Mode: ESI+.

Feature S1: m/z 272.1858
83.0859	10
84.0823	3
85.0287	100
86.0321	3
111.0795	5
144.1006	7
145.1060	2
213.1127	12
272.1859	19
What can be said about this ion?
Level 3: CAR 7:1 | C14H25NO4 | [M+H]+. Elutes at 247 s.
Assigned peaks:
- 83.0859 C6H11+
- 85.0287 C4H5O2+
- 111.0795 C7H11O+
- 213.1127 C11H17O4+ (C3H9N lost)
- 272.1859 C14H26NO4+ precursor

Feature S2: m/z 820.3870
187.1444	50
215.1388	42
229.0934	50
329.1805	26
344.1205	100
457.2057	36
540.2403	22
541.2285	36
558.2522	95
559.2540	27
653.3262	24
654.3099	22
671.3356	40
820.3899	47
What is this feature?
Unknown. Elutes at 236 s.

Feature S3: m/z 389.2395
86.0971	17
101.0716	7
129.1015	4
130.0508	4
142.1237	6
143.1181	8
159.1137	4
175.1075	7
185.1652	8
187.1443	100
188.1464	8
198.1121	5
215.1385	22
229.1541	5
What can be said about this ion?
C17H33N4O6+; most likely C17H32N4O6 as [M+H]+. No structure assigned. Elutes at 211 s.
Assigned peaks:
- 86.0971 C5H12N+
- 101.0716 C4H9N2O+
- 129.1015 C6H13N2O+
- 143.1181 C7H15N2O+
- 159.1137 C7H15N2O2+
- 175.1075 C7H15N2O3+
- 185.1652 C10H21N2O+
- 187.1443 C9H19N2O2+
- 198.1121 C10H16NO3+
- 215.1385 C10H19N2O3+
- 229.1541 C11H21N2O3+

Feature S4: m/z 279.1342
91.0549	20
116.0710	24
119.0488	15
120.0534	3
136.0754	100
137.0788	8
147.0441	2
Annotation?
Tentative: tyrosyl-proline (C14H18N2O4, [M+H]+), NC(Cc1ccc(O)cc1)C(=O)N1CCCC1C(=O)O, or a close isomer. (Carboxylic acids and derivatives). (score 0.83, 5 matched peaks). Elutes at 189 s.
Assigned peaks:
- 91.0549 C7H7+
- 116.0710 C5H10NO2+
- 119.0488 C8H7O+
- 136.0754 C8H10NO+
- 147.0441 C9H7O2+

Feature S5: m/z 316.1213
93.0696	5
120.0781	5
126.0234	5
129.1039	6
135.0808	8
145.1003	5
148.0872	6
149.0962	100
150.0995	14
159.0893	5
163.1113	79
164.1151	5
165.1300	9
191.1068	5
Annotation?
Composition C14H22NO5S+; not identified further. Elutes at 250 s.
Assigned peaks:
- 93.0696 C7H9+
- 135.0808 C9H11O+
- 145.1003 C11H13+
- 149.0962 C10H13O+
- 163.1113 C11H15O+
- 191.1068 C12H15O2+

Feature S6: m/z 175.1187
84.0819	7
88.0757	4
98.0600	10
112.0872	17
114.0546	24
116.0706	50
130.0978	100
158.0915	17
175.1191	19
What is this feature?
Composition C6H15N4O2+; not identified further. Class: Carboxylic acids and derivatives. Elutes at 39 s.
Assigned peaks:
- 88.0757 C4H10NO+ (C2H5N3O lost)
- 98.0600 C5H8NO+ (CH7N3O lost)
- 112.0872 C5H10N3+ (CH5NO2 lost)
- 114.0546 C5H8NO2+ (CH7N3 lost)
- 116.0706 C5H10NO2+ (CH5N3 lost)
- 130.0978 C5H12N3O+ (CH3NO lost)
- 158.0915 C6H12N3O2+ (NH3 lost)
- 175.1191 C6H15N4O2+ precursor

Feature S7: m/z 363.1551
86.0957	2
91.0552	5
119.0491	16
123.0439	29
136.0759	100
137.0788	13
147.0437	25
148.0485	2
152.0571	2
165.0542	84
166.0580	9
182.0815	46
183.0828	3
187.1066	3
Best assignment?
Composition C18H23N2O6+; not identified further. Class: Carboxylic acids and derivatives. Elutes at 70 s.
Assigned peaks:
- 91.0552 C7H7+
- 119.0491 C8H7O+
- 123.0439 C7H7O2+
- 136.0759 C8H10NO+
- 147.0437 C9H7O2+
- 165.0542 C9H9O3+
- 182.0815 C9H12NO3+
Chance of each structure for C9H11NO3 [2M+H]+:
- Tyrosine, NC(Cc1ccc(O)cc1)C(=O)O: 30%
- something else: 70%

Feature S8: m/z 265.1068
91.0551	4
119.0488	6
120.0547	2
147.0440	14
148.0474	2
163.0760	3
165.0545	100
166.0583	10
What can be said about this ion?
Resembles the [M+H]+ spectrum of ethyl 2-(2-acetyl-3,5-dihydroxyphenyl)acetate (CCOC(=O)Cc1cc(O)cc(O)c1C(C)=O, m/z 239.0914); the precursor differs by +C2H2. 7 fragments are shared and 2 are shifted. Likely C14H16O5, observed as [M+H]+. The scaffold is a hypothesis. Elutes at 283 s.
Assigned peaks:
- 91.0551 C7H7+
- 119.0488 C8H7O+
- 147.0440 C9H7O2+
- 163.0760 C10H11O2+
- 165.0545 C9H9O3+

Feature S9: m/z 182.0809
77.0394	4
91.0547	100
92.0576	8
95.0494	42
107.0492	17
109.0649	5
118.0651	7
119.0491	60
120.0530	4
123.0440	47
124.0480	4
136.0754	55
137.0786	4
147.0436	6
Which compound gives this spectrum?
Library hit: Tyrosine; C9H11NO3; [M+H]+; NC(Cc1ccc(O)cc1)C(=O)O. Class: Organic acids and derivatives > Carboxylic acids and derivatives. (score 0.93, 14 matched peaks). Elutes at 61 s.
Assigned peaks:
- 77.0394 C6H5+ phenyl
- 91.0547 C7H7+ benzyl/tropylium
- 95.0494 C6H7O+ (C3H5NO2 lost)
- 107.0492 C7H7O+ hydroxybenzyl
- 109.0649 C7H9O+ (C2H3NO2 lost)
- 118.0651 C8H8N+ (CH2O2 + H2O lost)
- 119.0491 C8H7O+ (CH5NO2 lost)
- 123.0440 C7H7O2+ (C2H5NO lost)
- 136.0754 C8H10NO+ tyrosine immonium
- 147.0436 C9H7O2+ (H2O + NH3 lost)

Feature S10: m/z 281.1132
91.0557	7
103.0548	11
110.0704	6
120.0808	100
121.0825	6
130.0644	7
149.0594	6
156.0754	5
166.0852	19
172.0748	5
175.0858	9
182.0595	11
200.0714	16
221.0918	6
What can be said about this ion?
Asp-Phe, NC(CC(=O)O)C(=O)NC(Cc1ccccc1)C(=O)O or a close isomer (C13H16N2O5, [M+H]+). Class: Carboxylic acids and derivatives. Elutes at 200 s.
Assigned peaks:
- 103.0548 C8H7+
- 120.0808 C8H10N+
- 130.0644 C9H8N+
- 149.0594 C9H9O2+
- 172.0748 C11H10NO+
- 175.0858 C10H11N2O+
- 182.0595 C12H8NO+ (CH9NO4 lost)
- 200.0714 C12H10NO2+ (CH7NO3 lost)
- 221.0918 C11H13N2O3+ (C2H4O2 lost)
Chance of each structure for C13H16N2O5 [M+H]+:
- Asp-Phe, NC(CC(=O)O)C(=O)NC(Cc1ccccc1)C(=O)O: 98%
- something else: 2%

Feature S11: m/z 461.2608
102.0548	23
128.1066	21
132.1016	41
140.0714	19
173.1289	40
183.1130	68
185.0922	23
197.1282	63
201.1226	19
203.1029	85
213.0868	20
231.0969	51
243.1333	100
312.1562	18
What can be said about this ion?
C20H37N4O8+; most likely C20H36N4O8 as [M+H]+. No structure assigned. Elutes at 219 s.
Assigned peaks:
- 102.0548 C4H8NO2+
- 128.1066 C7H14NO+
- 132.1016 C6H14NO2+
- 140.0714 C7H10NO2+
- 173.1289 C8H17N2O2+
- 183.1130 C9H15N2O2+
- 185.0922 C8H13N2O3+
- 197.1282 C10H17N2O2+
- 201.1226 C9H17N2O3+
- 203.1029 C8H15N2O4+
- 213.0868 C9H13N2O4+
- 231.0969 C9H15N2O5+
- 243.1333 C11H19N2O4+
- 312.1562 C14H22N3O5+
Chance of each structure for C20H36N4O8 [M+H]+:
- CC(C)CC(NC(=O)C(CCC(=O)O)NC(=O)C(NC(=O)C(N)C(C)C)C(C)O)C(=O)O (in silico): 9%
- CCC(C)C(NC(=O)C(CCC(=O)O)NC(=O)C(NC(=O)C(N)C(C)C)C(C)O)C(=O)O (in silico): 6%
- something else: 85%

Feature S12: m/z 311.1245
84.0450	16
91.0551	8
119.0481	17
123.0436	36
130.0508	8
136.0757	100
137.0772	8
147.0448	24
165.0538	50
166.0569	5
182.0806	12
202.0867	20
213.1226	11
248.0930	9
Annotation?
Putatively Glutamyltyrosine (C14H18N2O6, [M+H]+): NC(CCC(=O)NC(Cc1ccc(O)cc1)C(=O)O)C(=O)O. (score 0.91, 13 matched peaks). Elutes at 156 s.
Assigned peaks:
- 84.0450 C4H6NO+
- 91.0551 C7H7+ benzyl/tropylium
- 123.0436 C7H7O2+
- 130.0508 C5H8NO3+
- 136.0757 C8H10NO+ tyrosine immonium
- 147.0448 C9H7O2+
- 165.0538 C9H9O3+
- 182.0806 C9H12NO3+
- 202.0867 C12H12NO2+

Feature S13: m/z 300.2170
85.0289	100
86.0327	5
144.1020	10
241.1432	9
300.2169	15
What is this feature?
Fragments are those of a acylcarnitine. Mass fits CAR 9:1, C16H29NO4, as [M+H]+. The chain is known only by its carbons and double bonds. Elutes at 282 s.
Assigned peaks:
- 85.0289 C4H5O2+
- 144.1020 C7H14NO2+
- 241.1432 C13H21O4+ (C3H9N lost)
- 300.2169 C16H30NO4+ precursor

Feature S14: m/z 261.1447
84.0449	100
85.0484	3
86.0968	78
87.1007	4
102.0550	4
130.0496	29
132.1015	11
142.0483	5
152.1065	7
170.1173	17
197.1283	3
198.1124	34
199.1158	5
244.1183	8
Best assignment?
[M+H]+ of gamma-Glutamylleucine (C11H20N2O5); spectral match. CC(C)CC(N=C(O)CCC(N)C(=O)O)C(=O)O A positional isomer or stereoisomer could give the same spectrum. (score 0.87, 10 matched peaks). Elutes at 196 s.
Assigned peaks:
- 84.0449 C4H6NO+
- 86.0968 C5H12N+
- 130.0496 C5H8NO3+
- 132.1015 C6H14NO2+
- 152.1065 C9H14NO+
- 170.1173 C9H16NO2+ (C2H5NO3 lost)
- 197.1283 C10H17N2O2+ (CH2O2 + H2O lost)
- 198.1124 C10H16NO3+ (CH5NO2 lost)

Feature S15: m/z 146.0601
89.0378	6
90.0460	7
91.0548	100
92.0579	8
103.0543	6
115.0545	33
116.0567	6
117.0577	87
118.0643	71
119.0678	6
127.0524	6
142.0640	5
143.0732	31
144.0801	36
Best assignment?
Composition C9H8NO+; not identified further. Class: Indoles and derivatives. May be an in-source fragment. Elutes at 197 s.
Assigned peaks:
- 89.0378 C7H5+ (C2H3NO lost)
- 91.0548 C7H7+ (C2HNO lost)
- 103.0543 C8H7+ (HNCO lost)
- 117.0577 C8H7N+•
- 118.0643 C8H8N+ (CO lost)

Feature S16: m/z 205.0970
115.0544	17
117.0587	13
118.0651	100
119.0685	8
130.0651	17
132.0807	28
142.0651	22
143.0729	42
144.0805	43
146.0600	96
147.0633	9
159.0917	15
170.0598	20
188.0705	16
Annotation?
Tryptophan, C11H12N2O2, [M+H]+, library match (level 2). SMILES NC(Cc1c[nH]c2ccccc12)C(=O)O. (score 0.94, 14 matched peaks). Elutes at 194 s.
Assigned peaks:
- 115.0544 C9H7+ (C2H6N2O2 lost)
- 118.0651 C8H8N+ (C3H5NO2 lost)
- 130.0651 C9H8N+ indolylmethyl (quinolinium)
- 132.0807 C9H10N+ (C2H3NO2 lost)
- 142.0651 C10H8N+ (CH5NO2 lost)
- 143.0729 C10H9N+•
- 144.0805 C10H10N+ (CH3NO2 lost)
- 146.0600 C9H8NO+ (C2H5NO lost)
- 159.0917 C10H11N2+ tryptophan immonium
- 170.0598 C11H8NO+ (H2O + NH3 lost)
- 188.0705 C11H10NO2+ (NH3 lost)

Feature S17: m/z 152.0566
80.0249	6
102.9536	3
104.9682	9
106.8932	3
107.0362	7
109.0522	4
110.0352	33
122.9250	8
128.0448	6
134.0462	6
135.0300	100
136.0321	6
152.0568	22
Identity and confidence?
Level 2: guanine | C5H5N5O | [M+H]+ | Nc1nc(=O)c2[nH]cnc2[nH]1 Alternative with the same formula: Isoguanine (Nc1nc(=O)[nH]c2nc[nH]c12). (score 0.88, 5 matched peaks). Elutes at 86 s.
Assigned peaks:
- 110.0352 C4H4N3O+ (CH2N2 lost)
- 134.0462 C5H4N5+ (H2O lost)
- 135.0300 C5H3N4O+ (NH3 lost)
- 152.0568 C5H6N5O+ precursor

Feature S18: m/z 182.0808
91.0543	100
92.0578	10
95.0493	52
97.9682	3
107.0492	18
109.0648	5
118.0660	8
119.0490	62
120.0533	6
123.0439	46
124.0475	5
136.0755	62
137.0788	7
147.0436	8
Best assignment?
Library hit: Tyrosine; C9H11NO3; [M+H]+; NC(Cc1ccc(O)cc1)C(=O)O. Regioisomers cannot be ruled out by MS2. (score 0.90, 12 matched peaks). Elutes at 42 s.
Assigned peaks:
- 91.0543 C7H7+ benzyl/tropylium
- 95.0493 C6H7O+ (C3H5NO2 lost)
- 107.0492 C7H7O+ hydroxybenzyl
- 109.0648 C7H9O+ (C2H3NO2 lost)
- 118.0660 C8H8N+ (CH2O2 + H2O lost)
- 119.0490 C8H7O+ (CH5NO2 lost)
- 123.0439 C7H7O2+ (C2H5NO lost)
- 136.0755 C8H10NO+ tyrosine immonium
- 147.0436 C9H7O2+ (H2O + NH3 lost)

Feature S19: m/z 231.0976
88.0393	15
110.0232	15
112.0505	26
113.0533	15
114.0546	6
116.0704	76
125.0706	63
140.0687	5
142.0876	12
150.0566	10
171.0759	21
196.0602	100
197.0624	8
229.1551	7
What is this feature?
C9H15N2O5+; most likely C9H14N2O5 as [M+H]+. No structure assigned. Class: Carboxylic acids and derivatives. Elutes at 55 s.
Assigned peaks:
- 88.0393 C3H6NO2+
- 110.0232 C5H4NO2+
- 116.0704 C5H10NO2+
- 125.0706 C6H9N2O+
- 171.0759 C7H11N2O3+ (C2H4O2 lost)
- 196.0602 C9H10NO4+ (H2O + NH3 lost)
Chance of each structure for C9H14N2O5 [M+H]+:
- Aspartyl-proline, NC(CC(=O)O)C(=O)N1CCCC1C(=O)O: 27%
- something else: 73%

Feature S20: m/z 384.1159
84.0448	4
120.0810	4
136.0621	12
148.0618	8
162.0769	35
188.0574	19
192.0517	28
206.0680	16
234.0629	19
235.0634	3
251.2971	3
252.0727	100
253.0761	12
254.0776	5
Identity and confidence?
S-N6-succinyladenosine, C14H17N5O8, [M+H]+, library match (level 2). SMILES C(C(=O)O)C(Nc1ncnc2c1ncn2C1OC(CO)C(O)C1O)C(=O)O. Belongs to Purine nucleosides. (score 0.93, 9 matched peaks). Elutes at 194 s.
Assigned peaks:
- 136.0621 C5H6N5+ protonated adenine
- 148.0618 C6H6N5+
- 188.0574 C8H6N5O+
- 192.0517 C7H6N5O2+
- 206.0680 C8H8N5O2+
- 234.0629 C9H8N5O3+
- 252.0727 C9H10N5O4+

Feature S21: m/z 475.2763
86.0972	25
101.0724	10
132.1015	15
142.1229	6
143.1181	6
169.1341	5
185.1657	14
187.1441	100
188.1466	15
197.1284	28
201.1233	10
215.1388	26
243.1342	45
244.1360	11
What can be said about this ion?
C21H39N4O8+; most likely C21H38N4O8 as [M+H]+. No structure assigned. Elutes at 244 s.
Assigned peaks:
- 86.0972 C5H12N+
- 132.1015 C6H14NO2+
- 142.1229 C8H16NO+
- 143.1181 C7H15N2O+
- 169.1341 C9H17N2O+
- 185.1657 C10H21N2O+
- 187.1441 C9H19N2O2+
- 197.1284 C10H17N2O2+
- 201.1233 C9H17N2O3+
- 215.1388 C10H19N2O3+
- 243.1342 C11H19N2O4+

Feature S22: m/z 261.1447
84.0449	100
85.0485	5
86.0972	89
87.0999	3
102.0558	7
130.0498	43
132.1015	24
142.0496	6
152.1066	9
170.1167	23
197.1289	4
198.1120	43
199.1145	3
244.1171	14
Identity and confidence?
[M+H]+, C11H20N2O5, CC(C)CC(N=C(O)CCC(N)C(=O)O)C(=O)O, gamma-Glutamylleucine [level 2] Isomers are not excluded. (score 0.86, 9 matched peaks). Elutes at 195 s.
Assigned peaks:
- 84.0449 C4H6NO+
- 86.0972 C5H12N+
- 130.0498 C5H8NO3+
- 132.1015 C6H14NO2+
- 142.0496 C6H8NO3+
- 152.1066 C9H14NO+
- 170.1167 C9H16NO2+ (C2H5NO3 lost)
- 197.1289 C10H17N2O2+ (CH2O2 + H2O lost)
- 198.1120 C10H16NO3+ (CH5NO2 lost)

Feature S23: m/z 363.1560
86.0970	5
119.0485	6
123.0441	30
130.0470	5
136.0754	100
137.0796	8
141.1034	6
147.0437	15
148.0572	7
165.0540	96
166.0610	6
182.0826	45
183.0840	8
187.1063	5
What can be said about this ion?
Composition C18H23N2O6+; not identified further. Class: Carboxylic acids and derivatives. Elutes at 73 s.
Assigned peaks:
- 86.0970 C5H12N+
- 119.0485 C8H7O+
- 123.0441 C7H7O2+
- 136.0754 C8H10NO+
- 147.0437 C9H7O2+
- 165.0540 C9H9O3+
Chance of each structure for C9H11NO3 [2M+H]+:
- Tyrosine, NC(Cc1ccc(O)cc1)C(=O)O: 30%
- something else: 70%

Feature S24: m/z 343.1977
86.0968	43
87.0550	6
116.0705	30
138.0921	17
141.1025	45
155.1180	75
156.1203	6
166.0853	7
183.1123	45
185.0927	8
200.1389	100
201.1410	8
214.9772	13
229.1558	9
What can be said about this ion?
C15H27N4O5+; most likely C15H26N4O5 as [M+H]+. No structure assigned. Class: Carboxylic acids and derivatives. Elutes at 213 s.
Assigned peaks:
- 86.0968 C5H12N+
- 87.0550 C3H7N2O+
- 116.0705 C5H10NO2+
- 138.0921 C8H12NO+
- 141.1025 C7H13N2O+
- 155.1180 C8H15N2O+
- 183.1123 C9H15N2O2+
- 185.0927 C8H13N2O3+
- 200.1389 C9H18N3O2+
Chance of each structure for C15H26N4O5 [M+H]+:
- Asn-Ile-Pro, CCC(C)C(NC(=O)C(N)CC(N)=O)C(=O)N1CCCC1C(=O)O: 15%
- Asn-Leu-Pro, CC(C)CC(NC(=O)C(N)CC(N)=O)C(=O)N1CCCC1C(=O)O: 3%
- something else: 82%

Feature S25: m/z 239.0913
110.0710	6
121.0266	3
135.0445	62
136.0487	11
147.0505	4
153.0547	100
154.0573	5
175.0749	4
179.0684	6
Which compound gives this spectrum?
C12H15O5+; most likely C12H14O5 as [M+H]+. No structure assigned. Elutes at 252 s.
Assigned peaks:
- 135.0445 C8H7O2+
- 153.0547 C8H9O3+ (C4H6O2 lost)
- 175.0749 C11H11O2+ (CH2O2 + H2O lost)

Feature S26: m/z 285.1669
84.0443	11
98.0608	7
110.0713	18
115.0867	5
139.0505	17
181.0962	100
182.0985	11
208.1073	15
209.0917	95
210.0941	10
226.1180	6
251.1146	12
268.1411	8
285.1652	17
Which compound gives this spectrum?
C11H21N6O3+; most likely C11H20N6O3 as [M+H]+. No structure assigned. Class: Carboxylic acids and derivatives. Elutes at 50 s.
Assigned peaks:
- 84.0443 C4H6NO+
- 98.0608 C5H8NO+
- 110.0713 C5H8N3+
- 115.0867 C5H11N2O+
- 139.0505 C6H7N2O2+
- 208.1073 C10H14N3O2+ (CH7N3O lost)
- 226.1180 C10H16N3O3+ (CH5N3 lost)
- 268.1411 C11H18N5O3+ (NH3 lost)
- 285.1652 C11H21N6O3+ precursor
Chance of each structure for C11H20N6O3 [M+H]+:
- N=C(N)NCCCC1NC(=O)C(CCC(N)=O)NC1=O (in silico): 14%
- something else: 86%

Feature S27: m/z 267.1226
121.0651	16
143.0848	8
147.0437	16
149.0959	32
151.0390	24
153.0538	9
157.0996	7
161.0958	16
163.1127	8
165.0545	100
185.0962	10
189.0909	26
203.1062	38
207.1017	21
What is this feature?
Composition C14H19O5+; not identified further. Elutes at 278 s.
Assigned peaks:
- 121.0651 C8H9O+
- 143.0848 C11H11+
- 147.0437 C9H7O2+
- 149.0959 C10H13O+
- 151.0390 C8H7O3+
- 153.0538 C8H9O3+
- 161.0958 C11H13O+
- 163.1127 C11H15O+
- 165.0545 C9H9O3+
- 185.0962 C13H13O+ (CH6O4 lost)
- 189.0909 C12H13O2+ (C2H6O3 lost)
- 203.1062 C13H15O2+ (CH2O2 + H2O lost)
- 207.1017 C12H15O3+ (C2H4O2 lost)

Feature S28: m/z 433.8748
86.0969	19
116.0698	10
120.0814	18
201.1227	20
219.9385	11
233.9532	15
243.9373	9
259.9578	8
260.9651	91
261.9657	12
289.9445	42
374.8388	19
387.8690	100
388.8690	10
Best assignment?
Composition C14H10BrClNO2S3+; not identified further. Class: Carboxylic acids and derivatives. Elutes at 231 s.
Assigned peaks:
- 387.8690 C13H8BrClNS3+ (CH2O2 lost)

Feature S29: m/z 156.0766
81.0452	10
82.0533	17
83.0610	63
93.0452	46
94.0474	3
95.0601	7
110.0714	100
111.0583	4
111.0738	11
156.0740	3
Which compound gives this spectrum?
Neutral formula C6H9N3O2 ([M+H]+); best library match histidine, SMILES NC(Cc1cnc[nH]1)C(=O)O. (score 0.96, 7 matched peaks). Elutes at 30 s.
Assigned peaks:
- 81.0452 C4H5N2+ (C2H5NO2 lost)
- 83.0610 C4H7N2+ (C2H3NO2 lost)
- 93.0452 C5H5N2+ (CH5NO2 lost)
- 95.0601 C5H7N2+ (CH3NO2 lost)
- 110.0714 C5H8N3+ histidine immonium

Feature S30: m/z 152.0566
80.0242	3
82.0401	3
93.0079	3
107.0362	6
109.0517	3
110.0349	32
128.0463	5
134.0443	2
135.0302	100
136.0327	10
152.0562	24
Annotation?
Putatively guanine (C5H5N5O, [M+H]+): Nc1nc(=O)c2[nH]cnc2[nH]1 Could also be Isoguanine (Nc1nc(=O)[nH]c2nc[nH]c12). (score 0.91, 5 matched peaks). Elutes at 94 s.
Assigned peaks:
- 109.0517 C4H5N4+ (HNCO lost)
- 110.0349 C4H4N3O+ (CH2N2 lost)
- 135.0302 C5H3N4O+ (NH3 lost)
- 152.0562 C5H6N5O+ precursor

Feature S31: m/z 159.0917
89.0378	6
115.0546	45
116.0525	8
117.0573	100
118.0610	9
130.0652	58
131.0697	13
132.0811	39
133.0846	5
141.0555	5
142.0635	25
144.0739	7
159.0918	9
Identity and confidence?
C10H11N2+; most likely C10H10N2 as [M+H]+. No structure assigned. Class: Indoles and derivatives. Elutes at 197 s.
Assigned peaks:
- 89.0378 C7H5+ (C3H6N2 lost)
- 115.0546 C9H7+ (CH4N2 lost)
- 117.0573 C8H7N+•
- 130.0652 C9H8N+ (CH3N lost)
- 132.0811 C9H10N+ (HCN lost)
- 159.0918 C10H11N2+ precursor
Chance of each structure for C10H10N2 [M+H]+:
- 1,2,3,4-tetrahydropyrrolo[2,3-b]indole, c1ccc2c3c([nH]c2c1)NCC3: 25%
- 3-(aziridin-2-yl)-1H-indole, c1ccc2c(C3CN3)c[nH]c2c1: 10%
- 2-(1H-indol-3-yl)ethanimine, N=CCc1c[nH]c2ccccc12: 6%
- something else: 59%

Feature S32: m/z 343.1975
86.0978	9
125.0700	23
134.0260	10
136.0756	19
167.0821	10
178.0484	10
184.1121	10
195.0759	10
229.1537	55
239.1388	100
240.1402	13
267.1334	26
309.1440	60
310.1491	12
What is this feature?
C15H27N4O5+; most likely C15H26N4O5 as [M+H]+. No structure assigned. Elutes at 200 s.
Assigned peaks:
- 125.0700 C6H9N2O+
- 136.0756 C8H10NO+
- 167.0821 C8H11N2O2+
- 178.0484 C7H6N4O2+•
- 184.1121 C13H14N+
- 195.0759 C9H11N2O3+
- 229.1537 C11H21N2O3+
- 239.1388 C12H19N2O3+
- 267.1334 C13H19N2O4+ (C2H8N2O lost)

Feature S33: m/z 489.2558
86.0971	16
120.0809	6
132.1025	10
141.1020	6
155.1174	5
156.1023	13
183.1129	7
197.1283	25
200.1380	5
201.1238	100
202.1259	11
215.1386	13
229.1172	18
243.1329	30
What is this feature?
Composition C21H37N4O9+; not identified further. Class: Polypeptides. Elutes at 244 s.
Assigned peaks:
- 86.0971 C5H12N+
- 120.0809 C8H10N+
- 132.1025 C6H14NO2+
- 141.1020 C7H13N2O+
- 155.1174 C8H15N2O+
- 156.1023 C8H14NO2+
- 183.1129 C9H15N2O2+
- 197.1283 C10H17N2O2+
- 201.1238 C9H17N2O3+
- 215.1386 C10H19N2O3+

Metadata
Sample origin: Kyphosus hawaiiensis
Acquired on: maXis
Preparation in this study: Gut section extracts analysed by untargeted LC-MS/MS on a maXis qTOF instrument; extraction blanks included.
Setting: farmed
Material: gut (foregut or midgut)
Treatment: mixed Sargassum and Gracilaria diet
Title: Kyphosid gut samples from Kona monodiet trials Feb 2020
